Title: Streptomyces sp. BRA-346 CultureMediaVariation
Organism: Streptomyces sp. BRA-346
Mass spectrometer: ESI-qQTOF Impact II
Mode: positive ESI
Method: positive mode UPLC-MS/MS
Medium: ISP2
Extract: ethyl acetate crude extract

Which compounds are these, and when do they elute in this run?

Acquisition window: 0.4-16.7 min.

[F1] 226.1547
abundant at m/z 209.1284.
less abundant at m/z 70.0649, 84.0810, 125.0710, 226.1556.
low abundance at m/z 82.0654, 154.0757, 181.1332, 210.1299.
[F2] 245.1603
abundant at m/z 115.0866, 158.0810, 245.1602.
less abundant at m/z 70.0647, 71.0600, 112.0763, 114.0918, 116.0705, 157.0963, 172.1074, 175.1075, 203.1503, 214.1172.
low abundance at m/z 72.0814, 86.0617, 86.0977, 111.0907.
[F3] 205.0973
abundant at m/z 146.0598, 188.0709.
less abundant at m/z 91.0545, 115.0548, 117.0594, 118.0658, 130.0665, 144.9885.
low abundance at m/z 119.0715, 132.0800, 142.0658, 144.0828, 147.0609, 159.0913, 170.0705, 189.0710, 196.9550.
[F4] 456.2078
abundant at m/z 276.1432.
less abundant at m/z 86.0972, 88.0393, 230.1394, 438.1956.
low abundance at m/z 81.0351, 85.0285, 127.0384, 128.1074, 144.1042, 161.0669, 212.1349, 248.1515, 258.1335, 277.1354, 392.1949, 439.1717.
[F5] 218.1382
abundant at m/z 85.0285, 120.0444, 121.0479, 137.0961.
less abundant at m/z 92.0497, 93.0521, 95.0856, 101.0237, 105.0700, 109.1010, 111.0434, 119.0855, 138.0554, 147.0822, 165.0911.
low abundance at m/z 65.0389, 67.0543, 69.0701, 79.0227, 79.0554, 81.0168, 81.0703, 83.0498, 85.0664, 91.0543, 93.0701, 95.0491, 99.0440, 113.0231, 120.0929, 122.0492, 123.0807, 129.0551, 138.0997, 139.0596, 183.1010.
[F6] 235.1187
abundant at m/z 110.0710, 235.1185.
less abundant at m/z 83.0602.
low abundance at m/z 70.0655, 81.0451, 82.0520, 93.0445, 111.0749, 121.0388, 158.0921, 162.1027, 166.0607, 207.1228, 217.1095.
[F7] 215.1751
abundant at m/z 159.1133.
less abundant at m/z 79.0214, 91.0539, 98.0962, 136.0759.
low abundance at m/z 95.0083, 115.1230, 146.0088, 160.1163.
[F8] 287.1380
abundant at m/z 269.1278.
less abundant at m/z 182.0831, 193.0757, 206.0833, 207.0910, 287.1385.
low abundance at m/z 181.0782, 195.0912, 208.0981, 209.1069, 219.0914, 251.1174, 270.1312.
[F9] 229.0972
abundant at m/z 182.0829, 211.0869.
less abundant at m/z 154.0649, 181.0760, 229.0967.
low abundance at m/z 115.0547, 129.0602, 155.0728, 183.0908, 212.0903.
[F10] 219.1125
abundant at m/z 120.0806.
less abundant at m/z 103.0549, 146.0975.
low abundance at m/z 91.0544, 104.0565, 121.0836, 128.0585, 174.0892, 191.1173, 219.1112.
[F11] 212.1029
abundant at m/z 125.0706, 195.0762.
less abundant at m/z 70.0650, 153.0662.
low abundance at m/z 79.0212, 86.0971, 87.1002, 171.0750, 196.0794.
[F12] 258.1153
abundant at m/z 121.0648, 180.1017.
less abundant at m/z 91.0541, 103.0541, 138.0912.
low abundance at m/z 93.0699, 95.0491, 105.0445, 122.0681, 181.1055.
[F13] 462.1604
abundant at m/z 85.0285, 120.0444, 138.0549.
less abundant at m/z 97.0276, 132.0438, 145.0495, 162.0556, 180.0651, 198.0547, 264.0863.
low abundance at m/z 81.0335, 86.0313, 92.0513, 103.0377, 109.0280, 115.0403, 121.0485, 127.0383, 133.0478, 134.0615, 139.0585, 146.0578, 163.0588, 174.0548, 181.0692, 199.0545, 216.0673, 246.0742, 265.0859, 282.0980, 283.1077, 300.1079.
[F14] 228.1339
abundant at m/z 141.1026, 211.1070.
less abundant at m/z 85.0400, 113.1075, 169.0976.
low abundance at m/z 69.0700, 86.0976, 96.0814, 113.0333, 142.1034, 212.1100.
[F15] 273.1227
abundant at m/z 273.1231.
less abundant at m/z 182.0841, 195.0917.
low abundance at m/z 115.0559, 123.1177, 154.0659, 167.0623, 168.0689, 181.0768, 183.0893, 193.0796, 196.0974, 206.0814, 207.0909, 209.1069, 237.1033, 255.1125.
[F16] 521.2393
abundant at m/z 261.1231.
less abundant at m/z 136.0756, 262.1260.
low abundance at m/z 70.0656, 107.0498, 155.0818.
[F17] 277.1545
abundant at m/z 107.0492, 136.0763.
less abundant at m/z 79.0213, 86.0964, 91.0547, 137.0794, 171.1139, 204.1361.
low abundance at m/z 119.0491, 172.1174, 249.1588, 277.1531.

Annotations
F1 (226.1547): Likely formula C11H19N3O2 ([M+H]+, ion C11H20N3O2+). Retention 0.7 min.
Fragment ions: m/z 70.0649 C4H8N+; m/z 84.0810 C5H10N+; m/z 125.0710 C6H9N2O+; m/z 209.1284 C11H17N2O2+; m/z 226.1556 C11H20N3O2+ precursor
Chance of each structure for C11H19N3O2 [M+H]+: NCCCCC1NC(=O)C2CCCN2C1=O 0.30; other 0.70
F2 (245.1603): Likely formula C10H20N4O3 ([M+H]+, ion C10H21N4O3+). Likely class: Carboxylic acids and derivatives. Retention 0.7 min.
Fragment ions: m/z 70.0647 C4H8N+; m/z 71.0600 C3H7N2+; m/z 72.0814 C4H10N+; m/z 111.0907 C6H11N2+; m/z 112.0763 C6H10NO+; m/z 114.0918 C6H12NO+; m/z 115.0866 C5H11N2O+; m/z 116.0705 C5H10NO2+; m/z 157.0963 C7H13N2O2+; m/z 158.0810 C7H12NO3+; m/z 172.1074 C7H14N3O2+; m/z 175.1075 C7H15N2O3+; m/z 203.1503 C8H19N4O2+; m/z 245.1602 C10H21N4O3+ precursor
Chance of each structure for C10H20N4O3 [M+H]+: CN=C(NC)NCCCC(NC(C)=O)C(=O)O (in silico) 0.23; other 0.77
F3 (205.0973): Level 3: C11H12N2O2 | [M+H]+ | Tryptophan or isomer | c1(CC(N)C(=O)O)c[nH]c2ccccc12. Belongs to Indoles and derivatives. Retention 2.2 min.
Fragment ions: m/z 91.0545 C7H7+; m/z 115.0548 C9H7+; m/z 118.0658 C8H8N+; m/z 132.0800 C9H10N+; m/z 142.0658 C10H8N+; m/z 146.0598 C9H8NO+; m/z 159.0913 C10H11N2+; m/z 188.0709 C11H10NO2+
F4 (456.2078): Likely formula C18H33NO12 ([M+H]+, ion C18H34NO12+). Retention 0.8 min.
Fragment ions: m/z 85.0285 C4H5O2+; m/z 86.0972 C5H12N+; m/z 88.0393 C3H6NO2+; m/z 127.0384 C6H7O3+; m/z 128.1074 C7H14NO+; m/z 230.1394 C11H20NO4+; m/z 258.1335 C12H20NO5+; m/z 276.1432 C12H22NO6+; m/z 438.1956 C18H32NO11+
Chance of each structure for C18H33NO12 [M+H]+: CC(C)CC(NCC1(O)OCC(O)C(OC2OC(CO)C(O)C(O)C2O)C1O)C(=O)O 0.22; CC(C)CC(NCC1(O)OC(CO)C(OC2OC(CO)C(O)C(O)C2O)C1O)C(=O)O 0.13; other 0.65
F5 (218.1382): Composition C10H20NO4+; not identified further. (p = 1.00). Retention 3.7 min.
Fragment ions: m/z 65.0389 C5H5+; m/z 67.0543 C5H7+; m/z 85.0285 C4H5O2+; m/z 91.0543 C7H7+; m/z 93.0701 C7H9+; m/z 95.0491 C6H7O+; m/z 95.0856 C7H11+; m/z 99.0440 C5H7O2+; m/z 101.0237 C4H5O3+; m/z 105.0700 C8H9+; m/z 109.1010 C8H13+; m/z 111.0434 C6H7O2+; m/z 119.0855 C9H11+; m/z 123.0807 C8H11O+; m/z 137.0961 C9H13O+; m/z 165.0911 C10H13O2+; m/z 183.1010 C10H15O3+
F6 (235.1187): Putatively Cyclo(his-pro) (C11H14N4O2, [M+H]+): O=C1NC(Cc2cnc[nH]2)C(=O)N2CCCC12. Retention 0.7 min.
Fragment ions: m/z 70.0655 C4H8N+; m/z 81.0451 C4H5N2+; m/z 83.0602 C4H7N2+; m/z 93.0445 C5H5N2+; m/z 110.0710 C5H8N3+; m/z 121.0388 C6H5N2O+; m/z 162.1027 C9H12N3+; m/z 166.0607 C7H8N3O2+; m/z 207.1228 C10H15N4O+; m/z 217.1095 C11H13N4O+; m/z 235.1185 C11H15N4O2+ precursor
F7 (215.1751): Likely formula C11H22N2O2 ([M+H]+, ion C11H23N2O2+). Retention 3.4 min.
Fragment ions: m/z 91.0539 C7H7+; m/z 98.0962 C6H12N+; m/z 115.1230 C6H15N2+; m/z 159.1133 C7H15N2O2+
F8 (287.1380): Likely formula C16H18N2O3 ([M+H]+, ion C16H19N2O3+). Retention 3.9 min.
Fragment ions: m/z 182.0831 C12H10N2+•; m/z 193.0757 C13H9N2+; m/z 206.0833 C14H10N2+•; m/z 207.0910 C14H11N2+; m/z 208.0981 C11H14NO3+; m/z 209.1069 C14H13N2+; m/z 269.1278 C16H17N2O2+; m/z 287.1385 C16H19N2O3+ precursor
Chance of each structure for C16H18N2O3 [M+H]+: 5-(9H-pyrido[3,4-b]indol-1-yl)pentane-1,2,5-triol, OCC(O)CCC(O)c1nccc2c1[nH]c1ccccc12 (in silico) 0.08; OCC(O)C(O)CCc1nccc2c1[nH]c1ccccc12 (in silico) 0.05; other 0.87
F9 (229.0972): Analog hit: Velnacrine | Nc1c2c(nc3ccccc13)CCCC2O | [M+H]+ | delta +13.9793 | +O -H2. That gives C13H12N2O2 ([M+H]+). Suggests CH2 oxidized to a carbonyl. The formula is firmer than the structure. Retention 3.6 min.
Fragment ions: m/z 115.0547 C9H7+; m/z 154.0649 C11H8N+; m/z 181.0760 C12H9N2+; m/z 182.0829 C12H10N2+•; m/z 183.0908 C12H11N2+; m/z 211.0869 C13H11N2O+; m/z 229.0967 C13H13N2O2+ precursor
F10 (219.1125): Likely formula C12H14N2O2 ([M+H]+, ion C12H15N2O2+). Retention 3.8 min.
Fragment ions: m/z 91.0544 C7H7+; m/z 103.0549 C8H7+; m/z 120.0806 C8H10N+; m/z 146.0975 C10H12N+; m/z 219.1112 C12H15N2O2+ precursor
Chance of each structure for C12H14N2O2 [M+H]+: Cyclo(L-Phe-Ala), CC1NC(=O)C(Cc2ccccc2)NC1=O 0.45; other 0.55
F11 (212.1029): Likely formula C9H13N3O3 ([M+H]+, ion C9H14N3O3+). Likely class: Carboxylic acids and derivatives. (p = 0.96). Retention 0.7 min.
Fragment ions: m/z 70.0650 C4H8N+; m/z 86.0971 C5H12N+; m/z 125.0706 C6H9N2O+; m/z 153.0662 C7H9N2O2+; m/z 195.0762 C9H11N2O3+
Chance of each structure for C9H13N3O3 [M+H]+: NC(=O)CC1NC(=O)C2CCCN2C1=O (in silico) 0.12; other 0.88
F12 (258.1153): Composition C12H20NO3S+; not identified further. (p = 0.96). Retention 3.0 min.
Fragment ions: m/z 91.0541 C7H7+; m/z 93.0699 C7H9+; m/z 103.0541 C8H7+; m/z 121.0648 C8H9O+; m/z 138.0912 C8H12NO+; m/z 180.1017 C10H14NO2+
F13 (462.1604): Likely formula C19H27NO12 ([M+H]+, ion C19H28NO12+). Likely class: Benzene and substituted derivatives. (p = 1.00). Retention 3.6 min.
Fragment ions: m/z 81.0335 C5H5O+; m/z 85.0285 C4H5O2+; m/z 97.0276 C5H5O2+; m/z 120.0444 C7H6NO+; m/z 127.0383 C6H7O3+; m/z 132.0438 C8H6NO+; m/z 138.0549 C7H8NO2+; m/z 145.0495 C6H9O4+; m/z 162.0556 C9H8NO2+; m/z 180.0651 C9H10NO3+; m/z 198.0547 C12H8NO2+; m/z 264.0863 C13H14NO5+; m/z 282.0980 C13H16NO6+; m/z 300.1079 C13H18NO7+
F14 (228.1339): Likely formula C10H17N3O3 ([M+H]+, ion C10H18N3O3+). (p = 0.90). Retention 1.5 min.
Fragment ions: m/z 69.0700 C5H9+; m/z 85.0400 C3H5N2O+; m/z 96.0814 C6H10N+; m/z 113.1075 C6H13N2+; m/z 141.1026 C7H13N2O+; m/z 169.0976 C8H13N2O2+; m/z 211.1070 C10H15N2O3+
Chance of each structure for C10H17N3O3 [M+H]+: Cordycedipeptide A, CCC(C)C1NC(=O)C(CC(N)=O)NC1=O 0.39; CC(C)CC1NC(=O)C(CC(N)=O)NC1=O 0.20; other 0.41
F15 (273.1227): Likely formula C15H16N2O3 ([M+H]+, ion C15H17N2O3+). (p = 1.00). Retention 3.7 min.
Fragment ions: m/z 154.0659 C11H8N+; m/z 181.0768 C12H9N2+; m/z 182.0841 C12H10N2+•; m/z 195.0917 C13H11N2+; m/z 206.0814 C11H12NO3+; m/z 207.0909 C14H11N2+; m/z 209.1069 C14H13N2+; m/z 237.1033 C15H13N2O+; m/z 255.1125 C15H15N2O2+; m/z 273.1231 C15H17N2O3+ precursor
Chance of each structure for C15H16N2O3 [M+H]+: 4-(9H-Pyrido[3,4-b]indol-1-yl)-1,2,4-butanetriol, OCC(O)CC(O)c1nccc2c1[nH]c1ccccc12 0.19; OCC(O)C(O)Cc1nccc2c1[nH]c1ccccc12 (in silico) 0.12; other 0.69
F16 (521.2393): Composition C28H33N4O6+; not identified further. Likely class: Carboxylic acids and derivatives. Retention 2.7 min.
Fragment ions: m/z 136.0756 C8H10NO+; m/z 155.0818 C7H11N2O2+; m/z 261.1231 C14H17N2O3+
F17 (277.1545): [M+H]+, C15H20N2O3, CC(C)CC1NC(=O)C(Cc2ccc(O)cc2)NC1=O, Cyclo(Tyr-Leu) [level 2] Regioisomers cannot be ruled out by MS2. Retention 3.8 min.
Fragment ions: m/z 86.0964 C5H12N+; m/z 91.0547 C7H7+; m/z 107.0492 C7H7O+; m/z 119.0491 C8H7O+; m/z 136.0763 C8H10NO+; m/z 171.1139 C8H15N2O2+; m/z 249.1588 C14H21N2O2+; m/z 277.1531 C15H21N2O3+ precursor
